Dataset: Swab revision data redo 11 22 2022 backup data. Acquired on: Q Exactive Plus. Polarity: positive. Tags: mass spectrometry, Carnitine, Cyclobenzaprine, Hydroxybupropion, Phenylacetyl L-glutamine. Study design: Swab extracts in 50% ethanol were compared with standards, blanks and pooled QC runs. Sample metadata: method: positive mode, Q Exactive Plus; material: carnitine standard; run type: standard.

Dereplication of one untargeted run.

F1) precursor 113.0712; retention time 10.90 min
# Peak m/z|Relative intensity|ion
54.035|137|C3H4N+ (loss of C2H5NO)
59.061|13|
70.029|35|
70.066|38|
71.061|18|
72.938|16|
83.061|1000|C4H7N2+ (loss of CH2O)
85.076|16|
95.061|59|C5H7N2+ (loss of H2O)
96.008|23|
96.081|31|
113.071|150|C5H9N2O+ precursor
Annotation: Composition C5H9N2O+; not identified further.

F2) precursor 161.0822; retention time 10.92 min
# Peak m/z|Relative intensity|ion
52.019|26|
66.035|20|
67.030|22|
68.050|46|C4H6N+ (loss of C4H3N3)
79.030|190|C4H3N2+ (loss of C4H6N2)
81.045|31|C4H5N2+ (loss of C4H4N2)
83.061|18|
87.045|14|
92.050|12|
93.045|159|C5H5N2+ (loss of C3H4N2)
95.061|16|
107.061|48|C6H7N2+ (loss of C2H2N2)
108.056|16|
118.065|21|
120.056|766|C6H6N3+ (loss of C2H3N)
121.064|630|C6H7N3+•
122.071|18|
132.969|22|
134.071|161|C7H8N3+ (loss of HCN)
138.066|79|
144.056|19|
161.082|1000|C8H9N4+ precursor
Annotation: Composition C8H9N4+; not identified further.

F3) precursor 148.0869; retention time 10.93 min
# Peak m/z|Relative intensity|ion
53.039|15|
66.034|145|C4H4N+ (loss of C4H6N2)
67.029|11|
80.050|35|C5H6N+ (loss of C3H4N2)
103.054|37|
107.061|583|C6H7N2+ (loss of C2H3N)
108.068|33|
120.045|43|
121.076|35|C7H9N2+ (loss of HCN)
125.071|37|
131.049|39|
133.063|11|
148.087|1000|C8H10N3+ precursor
Annotation: Composition C8H10N3+; not identified further.

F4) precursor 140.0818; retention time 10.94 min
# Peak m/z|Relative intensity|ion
54.035|19|
56.050|14|
57.045|87|C2H5N2+ (loss of C4H5NO)
57.936|25|
58.030|151|C2H4NO+ (loss of C4H6N2)
68.050|22|
70.066|81|C4H8N+ (loss of C2H2N2O)
71.061|84|C3H7N2+ (loss of C3H3NO)
81.045|53|C4H5N2+ (loss of C2H5NO)
82.029|14|
95.061|86|C5H7N2+ (loss of CH3NO)
96.045|26|
98.072|1000|C4H8N3+ (loss of C2H2O)
99.056|173|C4H7N2O+ (loss of C2H3N)
108.069|15|
112.039|18|
112.087|94|C5H10N3+ (loss of CO)
113.071|16|
116.972|58|
122.071|560|C6H8N3+ (loss of H2O)
123.055|13|
140.082|481|C6H10N3O+ precursor
Annotation: C6H10N3O+; most likely C6H9N3O as [M+H]+. No structure assigned.

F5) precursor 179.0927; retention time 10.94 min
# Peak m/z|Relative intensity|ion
56.014|233|C2H2NO+
68.050|95|C4H6N+
69.045|62|C3H5N2+
81.045|49|C4H5N2+ (loss of C4H6N2O)
83.061|45|C4H7N2+ (loss of C4H4N2O)
95.061|279|C5H7N2+ (loss of C3H4N2O)
96.056|77|C4H6N3+ (loss of C4H5NO)
97.040|123|C4H5N2O+ (loss of C4H6N2)
109.076|29|
110.072|111|C5H8N3+ (loss of C3H3NO)
120.056|72|C6H6N3+ (loss of C2H5NO)
122.071|54|C6H8N3+ (loss of C2H3NO)
123.080|37|
124.087|58|C6H10N3+ (loss of C2HNO)
136.087|45|C7H10N3+ (loss of HNCO)
137.082|1000|C6H9N4+ (loss of C2H2O)
138.066|49|C6H8N3O+ (loss of C2H3N)
138.102|34|
141.066|32|
151.098|37|
161.082|65|C8H9N4+ (loss of H2O)
179.093|348|C8H11N4O+ precursor
Annotation: Composition C8H11N4O+; not identified further.

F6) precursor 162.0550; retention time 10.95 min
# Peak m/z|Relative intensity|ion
70.080|8|
80.037|228|
81.045|71|
82.053|15|
86.060|8|
93.045|17|
94.065|9|
105.034|353|C7H5O+ (loss of C2H3NO)
106.065|17|C7H8N+ (loss of C2O2)
116.050|55|C8H6N+ (loss of CH2O2)
120.056|28|
121.064|188|
122.059|11|
122.067|12|
131.049|11|
134.060|36|C8H8NO+ (loss of CO)
134.070|12|
139.074|19|
144.044|67|C9H6NO+ (loss of H2O)
145.039|10|
147.066|9|
162.055|1000|C9H8NO2+ precursor
Annotation: Composition C9H8NO2+; not identified further.

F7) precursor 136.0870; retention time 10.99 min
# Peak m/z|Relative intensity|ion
53.039|15|
54.035|52|C3H4N+ (loss of C4H6N2)
56.050|12|
58.029|31|
68.050|76|C4H6N+ (loss of C3H4N2)
80.050|23|C5H6N+ (loss of C2H4N2)
81.045|25|C4H5N2+ (loss of C3H5N)
82.066|16|
91.055|163|
92.050|62|C6H6N+ (loss of CH4N2)
94.041|15|
95.013|11|
95.061|221|C5H7N2+ (loss of C2H3N)
96.069|253|
105.034|42|
108.045|14|
108.056|37|C5H6N3+ (loss of C2H4)
109.076|507|C6H9N2+ (loss of HCN)
119.035|23|
119.060|32|C7H7N2+ (loss of NH3)
121.064|18|
136.087|1000|C7H10N3+ precursor
Annotation: Composition C7H10N3+; not identified further.

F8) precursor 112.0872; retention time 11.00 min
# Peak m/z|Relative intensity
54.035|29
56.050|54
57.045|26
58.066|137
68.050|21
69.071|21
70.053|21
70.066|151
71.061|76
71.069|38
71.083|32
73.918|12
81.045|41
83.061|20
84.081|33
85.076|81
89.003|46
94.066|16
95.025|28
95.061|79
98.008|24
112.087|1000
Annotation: Not annotated.

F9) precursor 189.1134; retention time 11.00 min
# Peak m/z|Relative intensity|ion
66.034|360|C4H4N+
80.050|35|
81.045|40|C4H5N2+
83.061|31|
107.061|949|C6H7N2+ (loss of C4H6N2)
108.069|34|
134.071|44|C7H8N3+ (loss of C3H5N)
147.055|48|
148.087|1000|C8H10N3+ (loss of C2H3N)
149.095|91|
162.104|37|
172.086|29|
189.114|684|C10H13N4+ precursor
Annotation: Composition C10H13N4+; not identified further.

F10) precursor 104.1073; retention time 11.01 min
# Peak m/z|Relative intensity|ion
58.066|786|C3H8N+ (loss of C2H6O)
60.081|279|C3H10N+ (loss of C2H4O)
61.040|26|
104.107|1000|C5H14NO+ precursor
Annotation: Composition C5H14NO+; not identified further.

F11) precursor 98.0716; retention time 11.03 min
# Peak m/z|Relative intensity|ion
54.035|152|C3H4N+ (loss of CH4N2)
56.038|8|
56.050|24|C3H6N+ (loss of CH2N2)
57.045|191|C2H5N2+ (loss of C2H3N)
70.066|21|
71.061|34|C3H7N2+ (loss of HCN)
81.045|550|C4H5N2+ (loss of NH3)
98.072|1000|C4H8N3+ precursor
Annotation: Composition C4H8N3+; not identified further.

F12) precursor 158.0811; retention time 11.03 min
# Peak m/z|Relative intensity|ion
57.071|1000|C4H9+
69.034|71|C4H5O+ (loss of C3H7NO2)
70.066|85|C4H8N+ (loss of C3H4O3)
70.879|113|
76.040|848|C2H6NO2+ (loss of C5H6O)
85.065|427|C5H9O+ (loss of C2H3NO2)
86.061|135|C4H8NO+ (loss of C3H4O2)
92.037|115|
93.045|89|
98.060|555|C5H8NO+ (loss of C2H4O2)
100.076|365|C5H10NO+ (loss of C2H2O2)
113.058|99|
114.092|107|C6H12NO+ (loss of CO2)
119.048|232|
119.061|59|
120.056|653|
124.076|87|
133.063|167|
133.076|81|
138.066|297|
142.086|719|
145.051|81|
Annotation: Composition C7H12NO3+; not identified further.

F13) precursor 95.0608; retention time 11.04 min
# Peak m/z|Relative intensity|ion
54.035|546|C3H4N+ (loss of C2H3N)
55.042|13|
66.035|11|
67.030|12|
67.055|10|
68.050|124|C4H6N+ (loss of HCN)
78.035|18|
95.061|1000|C5H7N2+ precursor
Annotation: Composition C5H7N2+; not identified further.

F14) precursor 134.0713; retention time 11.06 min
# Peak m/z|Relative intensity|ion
66.035|77|C4H4N+ (loss of C3H4N2)
68.914|15|
79.055|24|C6H7+ (loss of CHN3)
80.050|47|C5H6N+ (loss of C2H2N2)
93.045|152|C5H5N2+ (loss of C2H3N)
105.034|32|
106.065|87|
107.061|164|C6H7N2+ (loss of HCN)
108.056|25|C5H6N3+ (loss of C2H2)
125.071|34|
134.071|1000|C7H8N3+ precursor
Annotation: Composition C7H8N3+; not identified further. Possibly formed in the source.

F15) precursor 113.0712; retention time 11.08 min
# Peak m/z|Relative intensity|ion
54.035|114|C3H4N+ (loss of C2H5NO)
68.050|10|
70.029|29|
70.066|39|
71.061|11|
72.938|23|
83.061|1000|C4H7N2+ (loss of CH2O)
85.077|16|
95.061|70|C5H7N2+ (loss of H2O)
96.008|18|
96.081|22|
113.071|176|C5H9N2O+ precursor
Annotation: Composition C5H9N2O+; not identified further.
Candidates for C5H8N2O [M+H]+, with the chance of each: 2H-pyrimidin-1-ylmethanol, OCN1C=CC=NC1 0.18 | N#CCCN1COC1 (in silico) 0.03 | something else 0.79

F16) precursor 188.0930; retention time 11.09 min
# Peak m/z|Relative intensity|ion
71.050|95|
81.045|57|C4H5N2+
82.053|57|
101.060|60|
106.040|86|C5H4N3+ (loss of C4H6N2)
106.053|153|C6H6N2+•
120.056|196|C6H6N3+ (loss of C3H4N2)
131.049|191|
134.071|77|C7H8N3+ (loss of C2H2N2)
146.071|97|C8H8N3+ (loss of CH2N2)
146.081|178|
146.998|61|
147.067|487|C7H7N4+ (loss of C2H3N)
147.078|122|C8H9N3+•
148.074|175|C7H8N4+•
161.082|224|C8H9N4+ (loss of HCN)
165.009|79|
165.077|189|
170.118|113|
173.069|58|C8H7N5+•
177.931|68|
188.093|1000|C9H10N5+ precursor
Annotation: Composition C9H10N5+; not identified further.

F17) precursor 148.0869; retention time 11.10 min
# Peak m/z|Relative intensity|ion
53.039|27|C4H5+ (loss of C4H5N3)
66.034|191|C4H4N+ (loss of C4H6N2)
77.025|17|
80.050|62|C5H6N+ (loss of C3H4N2)
92.050|41|C6H6N+ (loss of C2H4N2)
103.055|38|
105.070|20|
107.061|639|C6H7N2+ (loss of C2H3N)
108.068|60|
120.044|24|
121.064|32|
121.076|57|C7H9N2+ (loss of HCN)
125.071|38|
128.965|18|
130.028|22|
131.049|71|
148.087|1000|C8H10N3+ precursor
Annotation: Composition C8H10N3+; not identified further.

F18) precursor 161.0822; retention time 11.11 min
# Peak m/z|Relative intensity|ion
52.019|35|
54.035|24|
66.034|63|C4H4N+ (loss of C4H5N3)
67.030|50|C3H3N2+ (loss of C5H6N2)
68.050|42|C4H6N+ (loss of C4H3N3)
79.030|292|C4H3N2+ (loss of C4H6N2)
81.045|41|C4H5N2+ (loss of C4H4N2)
93.045|233|C5H5N2+ (loss of C3H4N2)
95.061|31|
96.045|24|
100.076|20|
107.061|75|C6H7N2+ (loss of C2H2N2)
118.065|29|
120.056|920|C6H6N3+ (loss of C2H3N)
121.064|831|C6H7N3+•
122.071|24|
132.970|51|
134.071|217|C7H8N3+ (loss of HCN)
138.066|91|
143.089|23|
144.056|41|C8H6N3+ (loss of NH3)
161.082|1000|C8H9N4+ precursor
Annotation: Composition C8H9N4+; not identified further.

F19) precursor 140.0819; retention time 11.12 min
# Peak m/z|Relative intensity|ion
52.914|13|
57.045|59|C2H5N2+ (loss of C4H5NO)
57.935|35|
58.029|132|C2H4NO+ (loss of C4H6N2)
68.050|25|
69.045|13|
70.066|63|C4H8N+ (loss of C2H2N2O)
71.061|70|C3H7N2+ (loss of C3H3NO)
81.045|57|C4H5N2+ (loss of C2H5NO)
86.099|14|
95.061|85|C5H7N2+ (loss of CH3NO)
96.045|20|
98.072|1000|C4H8N3+ (loss of C2H2O)
99.056|209|C4H7N2O+ (loss of C2H3N)
112.039|20|
112.075|16|
112.087|62|C5H10N3+ (loss of CO)
113.071|13|
116.972|46|
122.071|526|C6H8N3+ (loss of H2O)
123.056|17|
140.082|621|C6H10N3O+ precursor
Annotation: C6H10N3O+; most likely C6H9N3O as [M+H]+. No structure assigned.
Candidates for C6H9N3O [M+H]+, with the chance of each: N-(1-methylpyrazol-4-yl)acetamide, CC(=O)Nc1cnn(C)c1 0.07 | N-(2-methyl-1H-imidazol-5-yl)acetamide, CC(=O)Nc1cnc(C)[nH]1 0.06 | something else 0.87

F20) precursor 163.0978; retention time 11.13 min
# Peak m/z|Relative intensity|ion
54.035|440|C3H4N+
68.050|34|
79.030|11|
80.038|11|
81.045|405|C4H5N2+ (loss of C4H6N2)
82.053|213|
83.061|11|
95.061|145|C5H7N2+ (loss of C3H4N2)
97.076|82|C5H9N2+ (loss of C3H2N2)
98.072|10|
105.045|17|
106.037|11|
107.061|12|
120.056|18|
121.076|23|
122.071|1000|C6H8N3+ (loss of C2H3N)
123.079|136|C6H9N3+•
136.087|247|C7H10N3+ (loss of HCN)
140.082|109|
146.071|18|
163.098|781|C8H11N4+ precursor
Annotation: Composition C8H11N4+; not identified further.
